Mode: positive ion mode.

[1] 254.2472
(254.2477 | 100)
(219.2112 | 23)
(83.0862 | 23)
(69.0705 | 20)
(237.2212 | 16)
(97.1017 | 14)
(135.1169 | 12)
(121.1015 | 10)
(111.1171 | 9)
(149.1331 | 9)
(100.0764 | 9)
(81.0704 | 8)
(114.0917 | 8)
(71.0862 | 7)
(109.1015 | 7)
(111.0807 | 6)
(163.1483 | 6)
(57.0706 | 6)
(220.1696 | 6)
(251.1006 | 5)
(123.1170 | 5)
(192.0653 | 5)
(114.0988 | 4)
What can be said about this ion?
Ion formula C16H32NO+; adduct and structure open. Estimated probability 1.00. RT 16.0 min.
Annotated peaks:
  57.0706: C4H9+
  69.0705: C5H9+
  71.0862: C5H11+
  81.0704: C6H9+
  83.0862: C6H11+
  97.1017: C7H13+
  100.0764: C5H10NO+
  109.1015: C8H13+
  111.0807: C7H11O+
  111.1171: C8H15+
  114.0917: C6H12NO+
  121.1015: C9H13+
  123.1170: C9H15+
  135.1169: C10H15+
  219.2112: C16H27+ (loss of H2O + NH3)
  237.2212: C16H29O+ (loss of NH3)
  254.2477: precursor

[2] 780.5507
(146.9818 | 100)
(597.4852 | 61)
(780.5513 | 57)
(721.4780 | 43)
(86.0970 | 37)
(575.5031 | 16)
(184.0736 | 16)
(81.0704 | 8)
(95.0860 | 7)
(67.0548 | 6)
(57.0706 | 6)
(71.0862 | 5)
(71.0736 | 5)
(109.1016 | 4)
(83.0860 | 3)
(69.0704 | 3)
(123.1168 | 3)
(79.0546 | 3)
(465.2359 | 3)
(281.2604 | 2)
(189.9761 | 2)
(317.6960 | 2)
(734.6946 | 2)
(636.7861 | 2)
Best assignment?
C42H80NNaO8P+; most likely C42H80NO8P as [M+Na]+. No structure assigned. Likely class: Glycerophospholipids. Estimated probability 0.98. RT 16.2 min.
Annotated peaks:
  57.0706: C4H9+
  67.0548: C5H7+
  71.0862: C5H11+
  81.0704: C6H9+
  86.0970: C5H12N+
  95.0860: C7H11+
  146.9818: C2H5NaO4P+
  721.4780: C39H71NaO8P+ (loss of C3H9N)
  780.5513: precursor

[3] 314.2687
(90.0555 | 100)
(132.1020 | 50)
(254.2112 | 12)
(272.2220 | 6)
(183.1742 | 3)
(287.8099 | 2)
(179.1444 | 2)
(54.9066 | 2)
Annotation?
C18H36NO3+; most likely C18H35NO3 as [M+H]+. No structure assigned. Likely class: Carboxylic acids and derivatives. Estimated probability 0.96. RT 16.2 min.
Annotated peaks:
  90.0555: C3H8NO2+
  132.1020: C6H14NO2+
  254.2112: C15H28NO2+ (loss of C3H8O)
  272.2220: C15H30NO3+ (loss of C3H6)

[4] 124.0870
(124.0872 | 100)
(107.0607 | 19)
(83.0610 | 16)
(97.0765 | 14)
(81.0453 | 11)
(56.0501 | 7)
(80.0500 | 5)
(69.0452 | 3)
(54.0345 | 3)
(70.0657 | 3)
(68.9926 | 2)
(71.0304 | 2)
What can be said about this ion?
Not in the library, but it fragments like 5-methylcytosine (Cc1cnc(=O)[nH]c1N) offset by -1.9793 = +CH2 -O. Formula C6H9N3, [M+H]+. The scaffold is a hypothesis. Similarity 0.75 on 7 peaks. RT 16.3 min.
Annotated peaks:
  54.0345: C3H4N+ (loss of C3H6N2)
  56.0501: C3H6N+ (loss of C3H4N2)
  69.0452: C3H5N2+ (loss of C3H5N)
  80.0500: C5H6N+ (loss of CH4N2)
  81.0453: C4H5N2+ (loss of C2H5N)
  83.0610: C4H7N2+ (loss of C2H3N)
  107.0607: C6H7N2+ (loss of NH3)
  124.0872: precursor

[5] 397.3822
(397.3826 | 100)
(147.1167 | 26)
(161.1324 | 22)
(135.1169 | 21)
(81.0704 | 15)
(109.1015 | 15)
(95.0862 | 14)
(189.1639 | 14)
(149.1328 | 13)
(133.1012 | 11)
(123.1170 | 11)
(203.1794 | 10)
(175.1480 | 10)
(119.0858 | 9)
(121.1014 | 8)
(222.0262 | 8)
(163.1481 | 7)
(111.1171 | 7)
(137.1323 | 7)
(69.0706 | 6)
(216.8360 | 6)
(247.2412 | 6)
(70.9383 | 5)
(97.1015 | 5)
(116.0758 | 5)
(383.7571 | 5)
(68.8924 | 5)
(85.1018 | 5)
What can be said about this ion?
Ion formula C29H49+; adduct and structure open. Estimated probability 0.92. RT 16.4 min.
Annotated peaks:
  69.0706: C5H9+
  81.0704: C6H9+
  85.1018: C6H13+
  95.0862: C7H11+
  97.1015: C7H13+
  109.1015: C8H13+
  111.1171: C8H15+
  119.0858: C9H11+
  121.1014: C9H13+
  123.1170: C9H15+
  133.1012: C10H13+
  135.1169: C10H15+
  137.1323: C10H17+
  147.1167: C11H15+
  149.1328: C11H17+
  161.1324: C12H17+
  163.1481: C12H19+
  175.1480: C13H19+
  189.1639: C14H21+
  203.1794: C15H23+
  397.3826: precursor
Ranked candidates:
  Stigmastane-3,6-diol, CCC(CCC(C)C1CCC2C3CC(O)C4CC(O)CCC4(C)C3CCC12C)C(C)C as [M+H-2H2O]+ 15%
  C=C(C)C(CC)CCC(C)C1CCC2C3CC=C4CCCCC4(C)C3CCC12C as [M+H]+ 8%
  none of these 77%

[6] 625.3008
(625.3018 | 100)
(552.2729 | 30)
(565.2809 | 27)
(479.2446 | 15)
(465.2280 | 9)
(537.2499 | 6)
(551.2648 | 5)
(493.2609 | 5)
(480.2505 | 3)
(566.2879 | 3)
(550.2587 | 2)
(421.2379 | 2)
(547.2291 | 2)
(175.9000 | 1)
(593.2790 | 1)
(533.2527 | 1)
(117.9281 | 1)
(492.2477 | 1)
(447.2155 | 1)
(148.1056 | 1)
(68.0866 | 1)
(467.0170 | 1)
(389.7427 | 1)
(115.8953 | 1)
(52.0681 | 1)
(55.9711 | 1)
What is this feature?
C36H41N4O6+; most likely C36H40N4O6 as [M+H]+. No structure assigned. Estimated probability 0.90. RT 16.5 min.
Annotated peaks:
  421.2379: C27H33O4+
  465.2280: C28H33O6+
  493.2609: C31H33N4O2+
  537.2499: C32H33N4O4+ (loss of C4H8O2)
  552.2729: C33H36N4O4+•
  565.2809: C34H37N4O4+ (loss of C2H4O2)
  593.2790: C35H37N4O5+ (loss of CH4O)
  625.3018: precursor
Ranked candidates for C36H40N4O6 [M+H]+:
  COC(=O)CCC1=C(C)c2cc3[nH]c(cc3C)cc3[nH]c(cc4nc(cc1n2)C(CCC(=O)OC)=C4C)c(CCC(=O)OC)c3C 10%
  COC(=O)CCC1=C(C)c2cc3[nH]c(cc4[nH]c(cc5nc(cc1n2)C(CCC(=O)OC)=C5C)c(=C(C)O)c4C)c(=C(C)O)c3C 3%
  none of these 87%

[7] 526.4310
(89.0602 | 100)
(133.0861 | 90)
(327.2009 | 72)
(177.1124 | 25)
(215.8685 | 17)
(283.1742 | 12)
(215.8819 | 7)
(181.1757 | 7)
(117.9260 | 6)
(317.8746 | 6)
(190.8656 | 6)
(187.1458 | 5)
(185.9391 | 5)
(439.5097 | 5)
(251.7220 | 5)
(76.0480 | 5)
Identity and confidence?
C27H60NO8+; most likely C27H56O8 as [M+NH4]+. No structure assigned. Likely class: Organooxygen compounds. Estimated probability 0.96. RT 16.6 min.
Ranked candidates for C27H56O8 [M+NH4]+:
  CCCCCCCCCCCCCOCCOCCOCCOCCOCCOCCOCCO 19%
  CCCCCCCCCCCC(C)OCCOCCOCCOCCOCCOCCOCCO (in silico) 10%
  none of these 71%

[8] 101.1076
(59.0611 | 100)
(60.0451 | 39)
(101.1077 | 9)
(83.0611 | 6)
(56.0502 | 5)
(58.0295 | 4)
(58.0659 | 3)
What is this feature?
C5H13N2+; most likely C5H12N2 as [M+H]+. No structure assigned. Estimated probability 0.94. RT 16.7 min.
Annotated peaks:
  56.0502: C3H6N+ (loss of C2H7N)
  59.0611: C2H7N2+ (loss of C3H6)
  101.1077: precursor

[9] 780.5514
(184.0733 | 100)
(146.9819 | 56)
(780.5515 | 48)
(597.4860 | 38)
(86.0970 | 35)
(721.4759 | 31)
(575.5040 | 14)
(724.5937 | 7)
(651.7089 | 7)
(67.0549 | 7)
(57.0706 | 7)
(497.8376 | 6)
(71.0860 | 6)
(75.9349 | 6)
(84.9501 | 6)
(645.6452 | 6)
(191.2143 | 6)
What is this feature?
Ion formula C42H80NNaO8P+; adduct and structure open. Likely class: Glycerophospholipids. Estimated probability 0.99. RT 16.7 min.
Annotated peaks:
  57.0706: C4H9+
  67.0549: C5H7+
  71.0860: C5H11+
  86.0970: C5H12N+
  146.9819: C2H5NaO4P+
  780.5515: precursor

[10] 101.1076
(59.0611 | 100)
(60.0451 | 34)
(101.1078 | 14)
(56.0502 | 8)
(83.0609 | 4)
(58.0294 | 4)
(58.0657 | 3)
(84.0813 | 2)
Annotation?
C5H13N2+; most likely C5H12N2 as [M+H]+. No structure assigned. Estimated probability 0.94. RT 17.0 min.
Annotated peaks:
  56.0502: C3H6N+ (loss of C2H7N)
  59.0611: C2H7N2+ (loss of C3H6)
  101.1078: precursor

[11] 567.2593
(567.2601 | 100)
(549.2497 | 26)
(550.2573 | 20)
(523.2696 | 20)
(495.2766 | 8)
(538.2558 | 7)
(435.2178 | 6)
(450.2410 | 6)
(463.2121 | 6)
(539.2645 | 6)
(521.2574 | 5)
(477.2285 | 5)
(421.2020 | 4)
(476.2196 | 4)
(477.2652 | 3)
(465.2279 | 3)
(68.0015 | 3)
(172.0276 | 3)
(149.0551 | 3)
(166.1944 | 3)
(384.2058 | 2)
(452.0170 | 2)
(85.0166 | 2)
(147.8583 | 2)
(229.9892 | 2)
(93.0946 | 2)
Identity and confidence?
Ion formula C33H35N4O5+; adduct and structure open. Likely class: Tetrapyrroles and derivatives. Estimated probability 0.99. RT 17.0 min.
Annotated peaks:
  68.0015: C2N2O+•
  463.2121: C26H29N3O5+•
  465.2279: C26H31N3O5+•
  476.2196: C27H30N3O5+ (loss of C6H5N)
  477.2285: C30H29N4O2+ (loss of C3H6O3)
  477.2652: C31H33N4O+ (loss of C2H2O4)
  495.2766: C31H35N4O2+ (loss of C2O3)
  521.2574: C32H33N4O3+ (loss of CH2O2)
  549.2497: C33H33N4O4+ (loss of H2O)
  550.2573: C33H34N4O4+•
  567.2601: precursor

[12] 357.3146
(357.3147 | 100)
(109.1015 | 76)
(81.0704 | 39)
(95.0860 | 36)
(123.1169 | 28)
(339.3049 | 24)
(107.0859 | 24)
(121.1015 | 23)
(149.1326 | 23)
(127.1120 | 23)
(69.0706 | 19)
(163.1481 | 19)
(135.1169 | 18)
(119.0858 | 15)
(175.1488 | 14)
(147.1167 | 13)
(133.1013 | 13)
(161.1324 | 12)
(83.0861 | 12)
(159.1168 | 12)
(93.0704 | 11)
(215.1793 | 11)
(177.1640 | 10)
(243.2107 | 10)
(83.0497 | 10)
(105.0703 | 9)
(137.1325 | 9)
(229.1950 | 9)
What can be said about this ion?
Ion formula C25H41O+; adduct and structure open. Estimated probability 0.99. RT 17.2 min.
Annotated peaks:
  69.0706: C5H9+
  81.0704: C6H9+
  83.0497: C5H7O+
  83.0861: C6H11+
  93.0704: C7H9+
  95.0860: C7H11+
  105.0703: C8H9+
  107.0859: C8H11+
  109.1015: C8H13+
  119.0858: C9H11+
  121.1015: C9H13+
  123.1169: C9H15+
  127.1120: C8H15O+
  133.1013: C10H13+
  135.1169: C10H15+
  137.1325: C10H17+
  147.1167: C11H15+
  149.1326: C11H17+
  159.1168: C12H15+
  161.1324: C12H17+
  163.1481: C12H19+
  175.1488: C13H19+
  177.1640: C13H21+
  215.1793: C16H23+
  229.1950: C17H25+
  243.2107: C18H27+
  339.3049: C25H39+ (loss of H2O)
  357.3147: precursor

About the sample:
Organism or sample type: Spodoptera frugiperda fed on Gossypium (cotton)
MS platform: Q Exactive
Preparation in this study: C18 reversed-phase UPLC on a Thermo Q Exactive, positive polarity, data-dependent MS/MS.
Material: larval faeces
Method: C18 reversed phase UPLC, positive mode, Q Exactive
Title: Massive Cotton pos gutcontent faeces
